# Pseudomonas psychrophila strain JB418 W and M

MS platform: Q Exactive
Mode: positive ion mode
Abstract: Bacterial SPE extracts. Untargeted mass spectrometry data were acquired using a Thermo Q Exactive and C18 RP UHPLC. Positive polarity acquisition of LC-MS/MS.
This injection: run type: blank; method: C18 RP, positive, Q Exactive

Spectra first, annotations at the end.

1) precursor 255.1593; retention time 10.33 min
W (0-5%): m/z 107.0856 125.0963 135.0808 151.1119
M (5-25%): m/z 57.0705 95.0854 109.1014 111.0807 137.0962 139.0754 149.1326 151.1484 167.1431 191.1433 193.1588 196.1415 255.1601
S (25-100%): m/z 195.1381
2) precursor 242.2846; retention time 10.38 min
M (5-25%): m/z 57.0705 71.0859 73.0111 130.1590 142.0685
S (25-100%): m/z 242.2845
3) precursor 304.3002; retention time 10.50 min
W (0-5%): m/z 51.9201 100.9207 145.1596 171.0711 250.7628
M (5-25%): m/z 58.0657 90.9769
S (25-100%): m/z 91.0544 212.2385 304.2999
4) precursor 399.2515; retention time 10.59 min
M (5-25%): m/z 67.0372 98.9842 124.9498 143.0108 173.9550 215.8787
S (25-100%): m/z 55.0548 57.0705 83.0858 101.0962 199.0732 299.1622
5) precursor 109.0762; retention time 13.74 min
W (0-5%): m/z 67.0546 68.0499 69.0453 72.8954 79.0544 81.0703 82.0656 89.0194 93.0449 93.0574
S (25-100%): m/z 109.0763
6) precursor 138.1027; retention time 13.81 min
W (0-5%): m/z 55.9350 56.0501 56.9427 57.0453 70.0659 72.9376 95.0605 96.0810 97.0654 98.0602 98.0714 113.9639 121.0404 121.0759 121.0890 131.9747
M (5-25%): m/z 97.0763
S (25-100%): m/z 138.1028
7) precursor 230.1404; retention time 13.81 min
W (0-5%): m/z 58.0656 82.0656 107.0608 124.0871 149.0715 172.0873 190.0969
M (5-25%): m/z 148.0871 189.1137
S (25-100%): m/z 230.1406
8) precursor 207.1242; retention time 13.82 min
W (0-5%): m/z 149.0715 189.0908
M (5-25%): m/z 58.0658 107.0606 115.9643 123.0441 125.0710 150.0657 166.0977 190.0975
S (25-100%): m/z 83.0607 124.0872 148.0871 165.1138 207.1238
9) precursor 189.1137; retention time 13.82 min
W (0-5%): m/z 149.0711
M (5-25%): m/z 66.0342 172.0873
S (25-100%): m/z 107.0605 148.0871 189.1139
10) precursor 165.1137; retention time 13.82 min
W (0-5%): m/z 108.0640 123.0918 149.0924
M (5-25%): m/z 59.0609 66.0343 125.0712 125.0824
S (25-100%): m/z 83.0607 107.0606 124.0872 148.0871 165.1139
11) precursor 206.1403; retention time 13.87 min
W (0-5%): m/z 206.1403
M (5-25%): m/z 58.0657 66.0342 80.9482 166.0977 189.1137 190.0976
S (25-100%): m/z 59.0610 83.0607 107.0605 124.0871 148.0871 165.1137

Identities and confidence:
1 (255.1593): Ion formula C14H23O4+; adduct and structure open.
2 (242.2846): Ion formula C16H36N+; adduct and structure open.
3 (304.3002): Fragments: 212.2385 C14H30N+, 91.0544 C7H7+, 58.0657 C3H8N+. [M]+ of C21H38N: Benzododecinium, CCCCCCCCCCCC[N+](C)(C)Cc1ccccc1, or an isomer much like it. Class: Benzene and substituted derivatives.
Chance of each structure for C21H38N [M]+: Benzododecinium, CCCCCCCCCCCC[N+](C)(C)Cc1ccccc1, p=0.94; not listed, p=0.06
4 (399.2515): Tri(butoxyethyl)phosphate, CCCCOCCOP(=O)(OCCOCCCC)OCCOCCCC; C18H39O7P, [M+H]+. No standard was run.
Chance of each structure for C18H39O7P [M+H]+: Tri(butoxyethyl)phosphate, CCCCOCCOP(=O)(OCCOCCCC)OCCOCCCC, p=0.97; not listed, p=0.03
5 (109.0762): Ion formula C6H9N2+; adduct and structure open.
6 (138.1027): Fragments: 121.0759 C7H9N2+, 97.0763 C5H9N2+, 96.0810 C6H10N+, 56.0501 C3H6N+. Ion formula C7H12N3+; adduct and structure open.
7 (230.1404): Ion formula C12H16N5+; adduct and structure open.
8 (207.1242): Main product ions: 165.1138 C8H13N4+, 124.0872 C6H10N3+. Ion formula C10H15N4O+; adduct and structure open.
9 (189.1137): Peaks explained: 172.0873 C10H10N3+, 148.0871 C8H10N3+, 107.0605 C6H7N2+, 66.0342 C4H4N+. Ion formula C10H13N4+; adduct and structure open. May be an in-source fragment.
10 (165.1137): Ion formula C8H13N4+; adduct and structure open. May be an in-source fragment of 8.
11 (206.1403): Ion formula C10H16N5+; adduct and structure open.
